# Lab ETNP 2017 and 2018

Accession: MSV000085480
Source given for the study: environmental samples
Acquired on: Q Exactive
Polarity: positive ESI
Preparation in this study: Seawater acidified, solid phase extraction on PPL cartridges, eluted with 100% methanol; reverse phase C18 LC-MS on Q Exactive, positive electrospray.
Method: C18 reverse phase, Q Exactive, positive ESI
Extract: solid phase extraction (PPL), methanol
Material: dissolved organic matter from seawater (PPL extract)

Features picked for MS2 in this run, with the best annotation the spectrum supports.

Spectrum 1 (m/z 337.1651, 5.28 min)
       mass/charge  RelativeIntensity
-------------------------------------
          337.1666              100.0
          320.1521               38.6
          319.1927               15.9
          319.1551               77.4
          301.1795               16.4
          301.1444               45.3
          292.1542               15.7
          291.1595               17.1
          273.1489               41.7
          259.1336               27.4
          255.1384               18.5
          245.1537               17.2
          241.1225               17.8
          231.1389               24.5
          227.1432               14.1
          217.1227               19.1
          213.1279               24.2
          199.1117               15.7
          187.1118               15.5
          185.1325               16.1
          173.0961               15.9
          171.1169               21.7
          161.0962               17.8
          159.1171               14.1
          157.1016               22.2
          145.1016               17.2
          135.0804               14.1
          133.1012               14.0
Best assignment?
Ion formula C18H25O6+; adduct and structure open.
Fragment ions: m/z 133.1012 C10H13+; m/z 135.0804 C9H11O+; m/z 145.1016 C11H13+; m/z 157.1016 C12H13+; m/z 159.1171 C12H15+; m/z 161.0962 C11H13O+; m/z 171.1169 C13H15+; m/z 173.0961 C12H13O+; m/z 185.1325 C14H17+; m/z 187.1118 C13H15O+; m/z 199.1117 C14H15O+; m/z 213.1279 C15H17O+; m/z 217.1227 C14H17O2+; m/z 227.1432 C16H19O+; m/z 231.1389 C15H19O2+; m/z 241.1225 C16H17O2+ (loss of C2H8O4); m/z 245.1537 C16H21O2+ (loss of C2H4O4); m/z 255.1384 C17H19O2+ (loss of CH6O4); m/z 259.1336 C16H19O3+ (loss of C2H6O3); m/z 273.1489 C17H21O3+ (loss of CH2O2 + H2O); m/z 291.1595 C17H23O4+ (loss of CH2O2); m/z 301.1444 C18H21O4+ (loss of 2 H2O); m/z 319.1551 C18H23O5+ (loss of H2O); m/z 337.1666 C18H25O6+ precursor

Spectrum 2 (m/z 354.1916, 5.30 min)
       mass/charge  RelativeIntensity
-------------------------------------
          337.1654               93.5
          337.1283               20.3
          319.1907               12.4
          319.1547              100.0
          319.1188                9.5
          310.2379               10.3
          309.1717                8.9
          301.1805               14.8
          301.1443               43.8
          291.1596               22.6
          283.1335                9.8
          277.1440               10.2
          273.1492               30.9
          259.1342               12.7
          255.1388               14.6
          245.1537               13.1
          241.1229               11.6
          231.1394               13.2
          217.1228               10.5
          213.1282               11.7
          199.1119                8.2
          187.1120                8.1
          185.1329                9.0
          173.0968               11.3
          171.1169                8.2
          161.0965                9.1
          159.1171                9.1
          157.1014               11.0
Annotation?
Ion formula C18H28NO6+; adduct and structure open.
Fragment ions: m/z 157.1014 C12H13+; m/z 159.1171 C12H15+; m/z 161.0965 C11H13O+; m/z 171.1169 C13H15+; m/z 173.0968 C12H13O+; m/z 185.1329 C14H17+; m/z 187.1120 C13H15O+; m/z 213.1282 C15H17O+; m/z 217.1228 C14H17O2+; m/z 241.1229 C16H17O2+; m/z 245.1537 C16H21O2+; m/z 255.1388 C17H19O2+ (loss of CH9NO4); m/z 259.1342 C16H19O3+ (loss of C2H9NO3); m/z 273.1492 C17H21O3+ (loss of CH7NO3); m/z 277.1440 C16H21O4+ (loss of C2H7NO2); m/z 283.1335 C18H19O3+ (loss of H9NO3); m/z 291.1596 C17H23O4+ (loss of CH5NO2); m/z 301.1443 C18H21O4+ (loss of 2 H2O + NH3); m/z 319.1547 C18H23O5+ (loss of H2O + NH3); m/z 337.1654 C18H25O6+ (loss of NH3)

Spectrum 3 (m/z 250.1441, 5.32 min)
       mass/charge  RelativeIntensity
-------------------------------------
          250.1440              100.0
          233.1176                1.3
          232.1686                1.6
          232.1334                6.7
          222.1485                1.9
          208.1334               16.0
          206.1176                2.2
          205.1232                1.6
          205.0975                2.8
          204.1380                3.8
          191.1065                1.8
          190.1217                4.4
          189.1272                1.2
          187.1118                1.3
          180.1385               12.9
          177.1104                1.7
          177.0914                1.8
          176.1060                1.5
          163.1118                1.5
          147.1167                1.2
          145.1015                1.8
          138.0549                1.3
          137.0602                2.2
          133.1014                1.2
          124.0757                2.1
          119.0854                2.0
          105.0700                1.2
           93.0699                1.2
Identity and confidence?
Ion formula C14H20NO3+; adduct and structure open.
Fragment ions: m/z 93.0699 C7H9+; m/z 105.0700 C8H9+; m/z 119.0854 C9H11+; m/z 124.0757 C7H10NO+; m/z 133.1014 C10H13+; m/z 137.0602 C8H9O2+; m/z 138.0549 C7H8NO2+; m/z 145.1015 C11H13+; m/z 147.1167 C11H15+; m/z 163.1118 C11H15O+ (loss of C3H5NO2); m/z 177.0914 C11H13O2+ (loss of C3H7NO); m/z 180.1385 C11H18NO+ (loss of C3H2O2); m/z 187.1118 C13H15O+ (loss of CH5NO2); m/z 189.1272 C13H17O+ (loss of CH3NO2); m/z 191.1065 C12H15O2+ (loss of C2H5NO); m/z 204.1380 C13H18NO+ (loss of CH2O2); m/z 205.1232 C13H17O2+ (loss of CH3NO); m/z 206.1176 C12H16NO2+ (loss of C2H4O); m/z 208.1334 C12H18NO2+ (loss of C2H2O); m/z 222.1485 C13H20NO2+ (loss of CO); m/z 232.1334 C14H18NO2+ (loss of H2O); m/z 233.1176 C14H17O3+ (loss of NH3); m/z 250.1440 C14H20NO3+ precursor

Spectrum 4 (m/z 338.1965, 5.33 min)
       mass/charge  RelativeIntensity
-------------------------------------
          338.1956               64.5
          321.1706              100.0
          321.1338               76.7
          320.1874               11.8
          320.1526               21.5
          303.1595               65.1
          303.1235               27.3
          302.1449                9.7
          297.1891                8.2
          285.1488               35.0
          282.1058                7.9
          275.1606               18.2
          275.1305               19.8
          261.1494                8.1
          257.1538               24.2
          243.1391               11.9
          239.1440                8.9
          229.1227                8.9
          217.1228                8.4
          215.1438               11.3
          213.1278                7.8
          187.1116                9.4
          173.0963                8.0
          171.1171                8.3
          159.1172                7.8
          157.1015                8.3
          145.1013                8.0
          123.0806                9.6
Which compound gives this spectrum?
C18H28NO5+; most likely C18H24O5 as [M+NH4]+. No structure assigned.
Fragment ions: m/z 123.0806 C8H11O+; m/z 145.1013 C11H13+; m/z 157.1015 C12H13+; m/z 159.1172 C12H15+; m/z 171.1171 C13H15+; m/z 173.0963 C12H13O+; m/z 187.1116 C13H15O+; m/z 213.1278 C15H17O+; m/z 215.1438 C15H19O+; m/z 217.1228 C14H17O2+; m/z 229.1227 C15H17O2+; m/z 239.1440 C17H19O+ (loss of CH9NO4); m/z 243.1391 C16H19O2+ (loss of C2H9NO3); m/z 257.1538 C17H21O2+ (loss of CH7NO3); m/z 261.1494 C16H21O3+ (loss of C2H7NO2); m/z 285.1488 C18H21O3+ (loss of 2 H2O + NH3); m/z 303.1595 C18H23O4+ (loss of H2O + NH3); m/z 321.1706 C18H25O5+ (loss of NH3); m/z 338.1956 C18H28NO5+ precursor

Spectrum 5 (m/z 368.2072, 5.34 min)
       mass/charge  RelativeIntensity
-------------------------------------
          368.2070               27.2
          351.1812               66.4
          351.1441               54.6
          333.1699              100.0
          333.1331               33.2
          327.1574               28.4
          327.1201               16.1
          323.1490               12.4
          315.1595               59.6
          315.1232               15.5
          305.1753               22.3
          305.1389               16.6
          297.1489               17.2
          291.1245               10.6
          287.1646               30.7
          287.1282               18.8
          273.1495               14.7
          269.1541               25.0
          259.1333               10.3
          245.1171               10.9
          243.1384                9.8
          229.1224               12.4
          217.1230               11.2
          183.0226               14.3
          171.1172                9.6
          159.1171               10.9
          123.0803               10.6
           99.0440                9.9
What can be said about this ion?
C19H30NO6+; most likely C19H26O6 as [M+NH4]+. No structure assigned.
Fragment ions: m/z 99.0440 C5H7O2+; m/z 123.0803 C8H11O+; m/z 159.1171 C12H15+; m/z 171.1172 C13H15+; m/z 217.1230 C14H17O2+; m/z 243.1384 C16H19O2+; m/z 259.1333 C16H19O3+; m/z 269.1541 C18H21O2+ (loss of CH9NO4); m/z 273.1495 C17H21O3+ (loss of C2H9NO3); m/z 287.1282 C17H19O4+ (loss of C2H11NO2); m/z 287.1646 C18H23O3+ (loss of CH7NO3); m/z 297.1489 C19H21O3+ (loss of H9NO3); m/z 305.1389 C17H21O5+ (loss of C2H9NO); m/z 305.1753 C18H25O4+ (loss of CH5NO2); m/z 315.1595 C19H23O4+ (loss of 2 H2O + NH3); m/z 323.1490 C17H23O6+ (loss of C2H7N); m/z 333.1699 C19H25O5+ (loss of H2O + NH3); m/z 351.1812 C19H27O6+ (loss of NH3); m/z 368.2070 C19H30NO6+ precursor

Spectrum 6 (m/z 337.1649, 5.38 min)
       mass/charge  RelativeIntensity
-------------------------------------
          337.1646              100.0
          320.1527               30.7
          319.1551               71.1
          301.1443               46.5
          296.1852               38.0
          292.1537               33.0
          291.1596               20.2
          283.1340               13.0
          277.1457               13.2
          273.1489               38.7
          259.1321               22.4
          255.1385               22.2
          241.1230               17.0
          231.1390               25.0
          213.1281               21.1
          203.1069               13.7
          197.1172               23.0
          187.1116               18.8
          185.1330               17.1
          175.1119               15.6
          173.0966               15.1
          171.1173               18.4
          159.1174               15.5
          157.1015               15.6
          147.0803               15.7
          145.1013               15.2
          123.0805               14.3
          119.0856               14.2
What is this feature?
Ion formula C18H25O6+; adduct and structure open.
Fragment ions: m/z 119.0856 C9H11+; m/z 123.0805 C8H11O+; m/z 145.1013 C11H13+; m/z 147.0803 C10H11O+; m/z 157.1015 C12H13+; m/z 159.1174 C12H15+; m/z 171.1173 C13H15+; m/z 173.0966 C12H13O+; m/z 175.1119 C12H15O+; m/z 185.1330 C14H17+; m/z 187.1116 C13H15O+; m/z 197.1172 C11H17O3+; m/z 203.1069 C13H15O2+; m/z 213.1281 C15H17O+; m/z 231.1390 C15H19O2+; m/z 241.1230 C16H17O2+ (loss of C2H8O4); m/z 255.1385 C17H19O2+ (loss of CH6O4); m/z 259.1321 C16H19O3+ (loss of C2H6O3); m/z 273.1489 C17H21O3+ (loss of CH2O2 + H2O); m/z 283.1340 C18H19O3+ (loss of 3 H2O); m/z 291.1596 C17H23O4+ (loss of CH2O2); m/z 301.1443 C18H21O4+ (loss of 2 H2O); m/z 319.1551 C18H23O5+ (loss of H2O); m/z 337.1646 C18H25O6+ precursor

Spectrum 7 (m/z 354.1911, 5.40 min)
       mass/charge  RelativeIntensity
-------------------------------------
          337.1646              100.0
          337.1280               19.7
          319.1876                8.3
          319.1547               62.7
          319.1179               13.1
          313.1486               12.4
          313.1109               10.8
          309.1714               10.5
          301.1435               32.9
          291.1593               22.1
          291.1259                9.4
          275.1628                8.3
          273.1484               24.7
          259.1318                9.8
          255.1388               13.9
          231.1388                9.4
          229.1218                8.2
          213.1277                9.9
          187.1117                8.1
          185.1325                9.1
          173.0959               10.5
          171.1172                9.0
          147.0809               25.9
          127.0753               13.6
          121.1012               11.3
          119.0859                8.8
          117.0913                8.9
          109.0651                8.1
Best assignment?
C18H28NO6+; most likely C18H24O6 as [M+NH4]+. No structure assigned.
Fragment ions: m/z 109.0651 C7H9O+; m/z 117.0913 C6H13O2+; m/z 119.0859 C9H11+; m/z 121.1012 C9H13+; m/z 127.0753 C7H11O2+; m/z 147.0809 C10H11O+; m/z 171.1172 C13H15+; m/z 173.0959 C12H13O+; m/z 185.1325 C14H17+; m/z 187.1117 C13H15O+; m/z 213.1277 C15H17O+; m/z 229.1218 C15H17O2+; m/z 231.1388 C15H19O2+; m/z 255.1388 C17H19O2+ (loss of CH9NO4); m/z 273.1484 C17H21O3+ (loss of CH7NO3); m/z 291.1593 C17H23O4+ (loss of CH5NO2); m/z 301.1435 C18H21O4+ (loss of 2 H2O + NH3); m/z 319.1547 C18H23O5+ (loss of H2O + NH3); m/z 337.1646 C18H25O6+ (loss of NH3)

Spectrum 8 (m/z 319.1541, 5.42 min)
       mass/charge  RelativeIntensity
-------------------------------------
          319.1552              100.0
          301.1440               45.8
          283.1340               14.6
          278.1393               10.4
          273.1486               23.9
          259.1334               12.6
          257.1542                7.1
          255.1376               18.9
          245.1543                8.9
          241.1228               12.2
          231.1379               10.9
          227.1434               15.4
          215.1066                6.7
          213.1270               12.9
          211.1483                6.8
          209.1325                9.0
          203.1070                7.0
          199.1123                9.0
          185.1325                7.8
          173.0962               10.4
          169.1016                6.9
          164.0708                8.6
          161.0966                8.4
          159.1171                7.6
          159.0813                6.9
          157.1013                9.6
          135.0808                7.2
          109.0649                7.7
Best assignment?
Ion formula C18H23O5+; adduct and structure open. May be an in-source fragment.
Fragment ions: m/z 109.0649 C7H9O+; m/z 135.0808 C9H11O+; m/z 157.1013 C12H13+; m/z 159.0813 C11H11O+; m/z 159.1171 C12H15+; m/z 161.0966 C11H13O+; m/z 169.1016 C13H13+; m/z 173.0962 C12H13O+; m/z 185.1325 C14H17+; m/z 199.1123 C14H15O+; m/z 203.1070 C13H15O2+; m/z 209.1325 C16H17+; m/z 211.1483 C16H19+; m/z 213.1270 C15H17O+; m/z 215.1066 C14H15O2+; m/z 227.1434 C16H19O+ (loss of C2H4O4); m/z 231.1379 C15H19O2+ (loss of C3H4O3); m/z 241.1228 C16H17O2+ (loss of C2H6O3); m/z 245.1543 C16H21O2+ (loss of C2H2O3); m/z 255.1376 C17H19O2+ (loss of CH2O2 + H2O); m/z 257.1542 C17H21O2+ (loss of CH2O3); m/z 259.1334 C16H19O3+ (loss of C2H4O2); m/z 273.1486 C17H21O3+ (loss of CH2O2); m/z 283.1340 C18H19O3+ (loss of 2 H2O); m/z 301.1440 C18H21O4+ (loss of H2O); m/z 319.1552 C18H23O5+ precursor

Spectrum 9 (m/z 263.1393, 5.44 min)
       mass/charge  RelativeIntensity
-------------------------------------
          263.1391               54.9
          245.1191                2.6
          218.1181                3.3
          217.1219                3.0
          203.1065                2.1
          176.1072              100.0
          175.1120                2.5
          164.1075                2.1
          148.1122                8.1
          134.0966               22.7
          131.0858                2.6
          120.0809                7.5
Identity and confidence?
Ion formula C14H19N2O3+; adduct and structure open.
Fragment ions: m/z 120.0809 C8H10N+; m/z 134.0966 C9H12N+; m/z 148.1122 C10H14N+; m/z 176.1072 C11H14NO+ (loss of C3H5NO2); m/z 263.1391 C14H19N2O3+ precursor

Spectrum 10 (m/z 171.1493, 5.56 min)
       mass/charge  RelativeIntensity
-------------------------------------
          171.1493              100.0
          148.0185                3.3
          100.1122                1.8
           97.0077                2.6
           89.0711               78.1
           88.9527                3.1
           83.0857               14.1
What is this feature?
C9H19N2O+; most likely C9H18N2O as [M+H]+. No structure assigned.
Fragment ions: m/z 83.0857 C6H11+ (loss of C3H8N2O); m/z 89.0711 C3H9N2O+ (loss of C6H10); m/z 171.1493 C9H19N2O+ precursor
Chance of each structure for C9H18N2O [M+H]+: 8% 2-amino-N-cyclohexylpropanamide, CC(N)C(=O)NC1CCCCC1; 4% 2-(methylamino)-N-(1-methylcyclopentyl)acetamide, CNCC(=O)NC1(C)CCCC1; 4% 1-Cyclohexyl-3-ethylurea, CCNC(=O)NC1CCCCC1; 84% other

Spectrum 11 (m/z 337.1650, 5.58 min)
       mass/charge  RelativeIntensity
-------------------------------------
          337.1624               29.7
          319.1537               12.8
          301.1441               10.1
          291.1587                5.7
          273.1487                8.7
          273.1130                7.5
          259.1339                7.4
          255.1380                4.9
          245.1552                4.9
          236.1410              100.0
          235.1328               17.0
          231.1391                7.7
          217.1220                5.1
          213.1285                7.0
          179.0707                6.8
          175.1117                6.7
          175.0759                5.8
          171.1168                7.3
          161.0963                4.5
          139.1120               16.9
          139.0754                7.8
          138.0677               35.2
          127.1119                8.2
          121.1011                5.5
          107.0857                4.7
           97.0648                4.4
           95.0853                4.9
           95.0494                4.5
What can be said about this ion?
C18H25O6+; most likely C18H24O6 as [M+H]+. No structure assigned.
Fragment ions: m/z 95.0494 C6H7O+; m/z 95.0853 C7H11+; m/z 97.0648 C6H9O+; m/z 107.0857 C8H11+; m/z 121.1011 C9H13+; m/z 127.1119 C8H15O+; m/z 138.0677 C8H10O2+•; m/z 139.0754 C8H11O2+; m/z 139.1120 C9H15O+; m/z 161.0963 C11H13O+; m/z 171.1168 C13H15+; m/z 175.0759 C11H11O2+; m/z 175.1117 C12H15O+; m/z 179.0707 C10H11O3+; m/z 213.1285 C15H17O+; m/z 217.1220 C14H17O2+; m/z 231.1391 C15H19O2+; m/z 235.1328 C14H19O3+; m/z 236.1410 C14H20O3+•; m/z 255.1380 C17H19O2+ (loss of CH6O4); m/z 259.1339 C16H19O3+ (loss of C2H6O3); m/z 273.1130 C16H17O4+ (loss of C2H8O2); m/z 273.1487 C17H21O3+ (loss of CH2O2 + H2O); m/z 291.1587 C17H23O4+ (loss of CH2O2); m/z 301.1441 C18H21O4+ (loss of 2 H2O); m/z 319.1537 C18H23O5+ (loss of H2O); m/z 337.1624 C18H25O6+ precursor
Chance of each structure for C18H24O6 [M+H]+: 6% CC1C2OC(=O)C3C(=O)C(C)(O)OC2C2CCCCC2C1(C)C3=O; 5% Laxiflorin Q, CC1(C)C2CC(=O)C3(CO2)C2CCC(C(=O)O)CC2C(=O)C(O)C13; 3% CC1=C(C(C)(C)CC(=O)O)C(=O)C(C)=C(C(C)(C)CC(=O)O)C1=O; 86% other

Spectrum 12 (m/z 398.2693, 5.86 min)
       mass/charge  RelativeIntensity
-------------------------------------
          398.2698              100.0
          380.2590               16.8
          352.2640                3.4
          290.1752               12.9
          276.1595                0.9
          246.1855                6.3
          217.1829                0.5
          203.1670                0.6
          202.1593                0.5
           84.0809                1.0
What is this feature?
Ion formula C25H36NO3+; adduct and structure open.
Fragment ions: m/z 84.0809 C5H10N+; m/z 246.1855 C16H24NO+; m/z 276.1595 C16H22NO3+; m/z 290.1752 C17H24NO3+; m/z 352.2640 C24H34NO+ (loss of CH2O2); m/z 380.2590 C25H34NO2+ (loss of H2O); m/z 398.2698 C25H36NO3+ precursor

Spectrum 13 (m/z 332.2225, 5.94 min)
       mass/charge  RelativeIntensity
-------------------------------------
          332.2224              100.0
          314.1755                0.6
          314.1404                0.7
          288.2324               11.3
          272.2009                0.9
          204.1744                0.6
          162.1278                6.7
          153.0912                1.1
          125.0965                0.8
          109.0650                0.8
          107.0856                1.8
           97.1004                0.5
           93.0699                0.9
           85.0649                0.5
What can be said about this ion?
Ion formula C20H30NO3+; adduct and structure open.
Fragment ions: m/z 85.0649 C5H9O+; m/z 93.0699 C7H9+; m/z 97.1004 C7H13+; m/z 107.0856 C8H11+; m/z 109.0650 C7H9O+; m/z 125.0965 C8H13O+; m/z 153.0912 C9H13O2+; m/z 162.1278 C11H16N+; m/z 204.1744 C14H22N+; m/z 272.2009 C18H26NO+ (loss of C2H4O2); m/z 288.2324 C19H30NO+ (loss of CO2); m/z 332.2224 C20H30NO3+ precursor

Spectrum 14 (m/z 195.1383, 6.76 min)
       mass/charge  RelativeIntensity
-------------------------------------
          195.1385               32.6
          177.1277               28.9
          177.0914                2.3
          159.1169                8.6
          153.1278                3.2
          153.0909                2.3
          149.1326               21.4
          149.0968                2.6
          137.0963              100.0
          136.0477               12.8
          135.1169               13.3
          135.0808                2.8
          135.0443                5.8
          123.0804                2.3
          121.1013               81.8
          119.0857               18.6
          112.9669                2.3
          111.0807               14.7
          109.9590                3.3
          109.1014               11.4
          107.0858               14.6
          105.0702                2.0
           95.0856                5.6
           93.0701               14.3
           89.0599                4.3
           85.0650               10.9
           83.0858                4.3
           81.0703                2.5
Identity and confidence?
Ion formula C12H19O2+; adduct and structure open.
Fragment ions: m/z 83.0858 C6H11+; m/z 85.0650 C5H9O+; m/z 93.0701 C7H9+; m/z 95.0856 C7H11+; m/z 107.0858 C8H11+ (loss of C4H8O2); m/z 109.1014 C8H13+ (loss of C4H6O2); m/z 111.0807 C7H11O+ (loss of C5H8O); m/z 119.0857 C9H11+ (loss of C3H8O2); m/z 121.1013 C9H13+ (loss of C3H6O2); m/z 135.1169 C10H15+ (loss of C2H4O2); m/z 137.0963 C9H13O+ (loss of C3H6O); m/z 149.1326 C11H17+ (loss of CH2O2); m/z 159.1169 C12H15+ (loss of 2 H2O); m/z 177.1277 C12H17O+ (loss of H2O); m/z 195.1385 C12H19O2+ precursor

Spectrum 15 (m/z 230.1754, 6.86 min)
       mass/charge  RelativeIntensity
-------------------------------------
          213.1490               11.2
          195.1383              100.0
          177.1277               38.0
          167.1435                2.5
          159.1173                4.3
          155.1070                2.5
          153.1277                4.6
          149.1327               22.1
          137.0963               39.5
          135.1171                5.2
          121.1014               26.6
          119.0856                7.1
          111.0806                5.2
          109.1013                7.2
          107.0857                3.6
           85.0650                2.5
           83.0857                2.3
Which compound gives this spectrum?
C12H24NO3+; most likely C12H20O3 as [M+NH4]+. No structure assigned. Likely class: Lactones.
Fragment ions: m/z 109.1013 C8H13+; m/z 111.0806 C7H11O+; m/z 119.0856 C9H11+; m/z 121.1014 C9H13+; m/z 135.1171 C10H15+ (loss of C2H9NO3); m/z 137.0963 C9H13O+ (loss of C3H11NO2); m/z 149.1327 C11H17+ (loss of CH7NO3); m/z 153.1277 C10H17O+ (loss of C2H7NO2); m/z 159.1173 C12H15+ (loss of H9NO3); m/z 177.1277 C12H17O+ (loss of 2 H2O + NH3); m/z 195.1383 C12H19O2+ (loss of H2O + NH3); m/z 213.1490 C12H21O3+ (loss of NH3)

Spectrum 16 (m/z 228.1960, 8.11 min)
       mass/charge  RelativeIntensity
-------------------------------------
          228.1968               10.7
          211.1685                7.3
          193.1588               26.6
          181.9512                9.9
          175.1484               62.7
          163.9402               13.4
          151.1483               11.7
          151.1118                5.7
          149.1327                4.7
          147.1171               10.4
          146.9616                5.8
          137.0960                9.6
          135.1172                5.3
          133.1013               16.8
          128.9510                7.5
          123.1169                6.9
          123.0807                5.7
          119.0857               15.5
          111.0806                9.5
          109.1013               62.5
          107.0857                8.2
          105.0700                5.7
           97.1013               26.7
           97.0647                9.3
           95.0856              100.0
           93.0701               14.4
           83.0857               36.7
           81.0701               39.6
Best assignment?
Ion formula C13H26NO2+; adduct and structure open. Likely class: Fatty Acyls.
Fragment ions: m/z 81.0701 C6H9+; m/z 83.0857 C6H11+; m/z 93.0701 C7H9+; m/z 95.0856 C7H11+; m/z 97.0647 C6H9O+; m/z 97.1013 C7H13+; m/z 105.0700 C8H9+; m/z 107.0857 C8H11+; m/z 109.1013 C8H13+; m/z 111.0806 C7H11O+; m/z 119.0857 C9H11+; m/z 123.0807 C8H11O+; m/z 123.1169 C9H15+; m/z 133.1013 C10H13+ (loss of C3H13NO2); m/z 135.1172 C10H15+ (loss of C3H11NO2); m/z 147.1171 C11H15+ (loss of C2H11NO2); m/z 149.1327 C11H17+ (loss of C2H9NO2); m/z 151.1118 C10H15O+ (loss of C3H11NO); m/z 151.1483 C11H19+ (loss of C2H7NO2); m/z 175.1484 C13H19+ (loss of 2 H2O + NH3); m/z 193.1588 C13H21O+ (loss of H2O + NH3); m/z 228.1968 C13H26NO2+ precursor

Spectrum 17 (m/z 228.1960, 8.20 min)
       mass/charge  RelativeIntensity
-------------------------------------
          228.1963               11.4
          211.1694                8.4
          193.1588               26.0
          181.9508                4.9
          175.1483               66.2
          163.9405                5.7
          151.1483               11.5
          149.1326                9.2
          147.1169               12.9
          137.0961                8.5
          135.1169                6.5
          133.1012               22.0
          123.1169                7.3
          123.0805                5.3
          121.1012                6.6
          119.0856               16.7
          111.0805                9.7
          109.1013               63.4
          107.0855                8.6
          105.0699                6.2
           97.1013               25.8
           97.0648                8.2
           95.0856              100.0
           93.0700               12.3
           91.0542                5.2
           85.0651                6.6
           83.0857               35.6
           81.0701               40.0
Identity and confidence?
Ion formula C13H26NO2+; adduct and structure open. Likely class: Fatty Acyls.
Fragment ions: m/z 81.0701 C6H9+; m/z 83.0857 C6H11+; m/z 85.0651 C5H9O+; m/z 91.0542 C7H7+; m/z 93.0700 C7H9+; m/z 95.0856 C7H11+; m/z 97.0648 C6H9O+; m/z 97.1013 C7H13+; m/z 105.0699 C8H9+; m/z 107.0855 C8H11+; m/z 109.1013 C8H13+; m/z 111.0805 C7H11O+; m/z 119.0856 C9H11+; m/z 121.1012 C9H13+; m/z 123.0805 C8H11O+; m/z 123.1169 C9H15+; m/z 133.1012 C10H13+ (loss of C3H13NO2); m/z 135.1169 C10H15+ (loss of C3H11NO2); m/z 147.1169 C11H15+ (loss of C2H11NO2); m/z 149.1326 C11H17+ (loss of C2H9NO2); m/z 151.1483 C11H19+ (loss of C2H7NO2); m/z 175.1483 C13H19+ (loss of 2 H2O + NH3); m/z 193.1588 C13H21O+ (loss of H2O + NH3); m/z 211.1694 C13H23O2+ (loss of NH3); m/z 228.1963 C13H26NO2+ precursor

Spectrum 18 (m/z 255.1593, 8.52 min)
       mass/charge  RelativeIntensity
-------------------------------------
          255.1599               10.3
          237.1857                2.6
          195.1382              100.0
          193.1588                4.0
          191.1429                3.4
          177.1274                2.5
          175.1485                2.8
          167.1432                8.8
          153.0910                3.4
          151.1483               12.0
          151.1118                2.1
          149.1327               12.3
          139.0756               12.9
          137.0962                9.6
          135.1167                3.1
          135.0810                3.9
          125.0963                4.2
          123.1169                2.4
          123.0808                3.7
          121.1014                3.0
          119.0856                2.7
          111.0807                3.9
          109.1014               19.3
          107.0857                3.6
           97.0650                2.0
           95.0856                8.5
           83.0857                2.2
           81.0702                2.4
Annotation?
Ion formula C14H23O4+; adduct and structure open.
Fragment ions: m/z 95.0856 C7H11+; m/z 109.1014 C8H13+; m/z 125.0963 C8H13O+; m/z 137.0962 C9H13O+; m/z 139.0756 C8H11O2+; m/z 149.1327 C11H17+; m/z 151.1483 C11H19+; m/z 167.1432 C11H19O+ (loss of C3H4O3); m/z 195.1382 C12H19O2+ (loss of C2H4O2); m/z 255.1599 C14H23O4+ precursor

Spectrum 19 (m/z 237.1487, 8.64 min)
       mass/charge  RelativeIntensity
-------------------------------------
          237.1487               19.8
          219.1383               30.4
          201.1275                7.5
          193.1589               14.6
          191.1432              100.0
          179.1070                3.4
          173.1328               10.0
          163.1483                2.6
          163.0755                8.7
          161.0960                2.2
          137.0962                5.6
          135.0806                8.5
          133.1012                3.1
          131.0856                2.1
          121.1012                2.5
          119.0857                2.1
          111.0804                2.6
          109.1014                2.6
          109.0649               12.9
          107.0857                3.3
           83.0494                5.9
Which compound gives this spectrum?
Level 3: related to the [M+H]+ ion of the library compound, CC(C(=O)O)=C1CCC2(C)CCC(O)C(C)C2C1=O, with -CH2O (-30.0106 Da). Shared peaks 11, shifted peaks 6. Formula C14H20O3, [M+H]+. Treat the relationship as a lead only.
Fragment ions: m/z 83.0494 C5H7O+; m/z 107.0857 C8H11+; m/z 109.0649 C7H9O+; m/z 109.1014 C8H13+; m/z 111.0804 C7H11O+; m/z 119.0857 C9H11+; m/z 121.1012 C9H13+; m/z 131.0856 C10H11+; m/z 133.1012 C10H13+; m/z 137.0962 C9H13O+; m/z 161.0960 C11H13O+ (loss of C3H8O2); m/z 163.1483 C12H19+ (loss of C2H2O3); m/z 173.1328 C13H17+ (loss of CH2O2 + H2O); m/z 191.1432 C13H19O+ (loss of CH2O2); m/z 193.1589 C13H21O+ (loss of CO2); m/z 201.1275 C14H17O+ (loss of 2 H2O); m/z 219.1383 C14H19O2+ (loss of H2O); m/z 237.1487 C14H21O3+ precursor

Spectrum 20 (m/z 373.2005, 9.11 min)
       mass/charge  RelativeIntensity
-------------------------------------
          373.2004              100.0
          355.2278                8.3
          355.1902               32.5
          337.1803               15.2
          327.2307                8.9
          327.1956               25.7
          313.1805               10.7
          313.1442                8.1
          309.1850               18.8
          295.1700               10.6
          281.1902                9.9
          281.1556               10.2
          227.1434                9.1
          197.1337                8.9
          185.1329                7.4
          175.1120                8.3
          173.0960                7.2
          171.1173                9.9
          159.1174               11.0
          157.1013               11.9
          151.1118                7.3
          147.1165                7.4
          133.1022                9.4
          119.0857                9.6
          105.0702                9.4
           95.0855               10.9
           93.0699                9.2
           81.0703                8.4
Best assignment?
Ion formula C22H29O5+; adduct and structure open.
Fragment ions: m/z 81.0703 C6H9+; m/z 93.0699 C7H9+; m/z 95.0855 C7H11+; m/z 105.0702 C8H9+; m/z 119.0857 C9H11+; m/z 133.1022 C10H13+; m/z 147.1165 C11H15+; m/z 151.1118 C10H15O+; m/z 157.1013 C12H13+; m/z 159.1174 C12H15+; m/z 171.1173 C13H15+; m/z 173.0960 C12H13O+; m/z 175.1120 C12H15O+; m/z 185.1329 C14H17+; m/z 197.1337 C15H17+; m/z 227.1434 C16H19O+; m/z 281.1902 C20H25O+ (loss of C2H4O4); m/z 295.1700 C20H23O2+ (loss of C2H6O3); m/z 309.1850 C21H25O2+ (loss of CH2O2 + H2O); m/z 313.1442 C19H21O4+ (loss of C3H8O); m/z 313.1805 C20H25O3+ (loss of C2H4O2); m/z 327.1956 C21H27O3+ (loss of CH2O2); m/z 337.1803 C22H25O3+ (loss of 2 H2O); m/z 355.1902 C22H27O4+ (loss of H2O); m/z 373.2004 C22H29O5+ precursor

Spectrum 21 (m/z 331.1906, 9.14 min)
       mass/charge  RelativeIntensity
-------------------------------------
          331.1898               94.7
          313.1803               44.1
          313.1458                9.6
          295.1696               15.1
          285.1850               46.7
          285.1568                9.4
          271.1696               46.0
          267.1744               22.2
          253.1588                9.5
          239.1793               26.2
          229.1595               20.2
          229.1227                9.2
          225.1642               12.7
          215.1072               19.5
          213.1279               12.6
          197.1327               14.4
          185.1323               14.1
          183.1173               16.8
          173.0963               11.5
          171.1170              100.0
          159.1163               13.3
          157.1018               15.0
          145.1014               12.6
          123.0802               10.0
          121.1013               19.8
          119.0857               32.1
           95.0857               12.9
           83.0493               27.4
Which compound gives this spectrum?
Ion formula C20H27O4+; adduct and structure open.
Fragment ions: m/z 83.0493 C5H7O+; m/z 95.0857 C7H11+; m/z 119.0857 C9H11+; m/z 121.1013 C9H13+; m/z 123.0802 C8H11O+; m/z 145.1014 C11H13+; m/z 157.1018 C12H13+; m/z 159.1163 C12H15+; m/z 171.1170 C13H15+; m/z 173.0963 C12H13O+; m/z 183.1173 C14H15+; m/z 185.1323 C14H17+; m/z 197.1327 C15H17+; m/z 213.1279 C15H17O+; m/z 215.1072 C14H15O2+; m/z 225.1642 C17H21+; m/z 229.1227 C15H17O2+; m/z 229.1595 C16H21O+; m/z 239.1793 C18H23+ (loss of C2H4O4); m/z 253.1588 C18H21O+ (loss of C2H6O3); m/z 267.1744 C19H23O+ (loss of CH2O2 + H2O); m/z 271.1696 C18H23O2+ (loss of C2H4O2); m/z 285.1850 C19H25O2+ (loss of CH2O2); m/z 295.1696 C20H23O2+ (loss of 2 H2O); m/z 313.1803 C20H25O3+ (loss of H2O); m/z 331.1898 C20H27O4+ precursor

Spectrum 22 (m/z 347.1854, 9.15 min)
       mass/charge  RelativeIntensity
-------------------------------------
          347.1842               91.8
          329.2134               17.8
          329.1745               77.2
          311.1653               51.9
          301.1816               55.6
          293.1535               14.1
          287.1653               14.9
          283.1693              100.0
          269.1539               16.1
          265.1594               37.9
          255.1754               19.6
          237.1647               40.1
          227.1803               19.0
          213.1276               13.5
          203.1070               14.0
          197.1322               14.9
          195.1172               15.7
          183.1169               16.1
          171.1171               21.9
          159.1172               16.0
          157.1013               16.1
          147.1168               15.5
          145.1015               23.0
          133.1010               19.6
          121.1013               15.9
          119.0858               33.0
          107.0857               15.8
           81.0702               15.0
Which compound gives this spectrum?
Ion formula C20H27O5+; adduct and structure open.
Fragment ions: m/z 81.0702 C6H9+; m/z 107.0857 C8H11+; m/z 119.0858 C9H11+; m/z 121.1013 C9H13+; m/z 133.1010 C10H13+; m/z 145.1015 C11H13+; m/z 147.1168 C11H15+; m/z 157.1013 C12H13+; m/z 159.1172 C12H15+; m/z 171.1171 C13H15+; m/z 183.1169 C14H15+; m/z 195.1172 C15H15+; m/z 197.1322 C15H17+; m/z 203.1070 C13H15O2+; m/z 213.1276 C15H17O+; m/z 227.1803 C17H23+; m/z 237.1647 C18H21+; m/z 255.1754 C18H23O+ (loss of C2H4O4); m/z 265.1594 C19H21O+ (loss of CH6O4); m/z 269.1539 C18H21O2+ (loss of C2H6O3); m/z 283.1693 C19H23O2+ (loss of CH2O2 + H2O); m/z 287.1653 C18H23O3+ (loss of C2H4O2); m/z 293.1535 C20H21O2+ (loss of 3 H2O); m/z 311.1653 C20H23O3+ (loss of 2 H2O); m/z 329.1745 C20H25O4+ (loss of H2O); m/z 347.1842 C20H27O5+ precursor
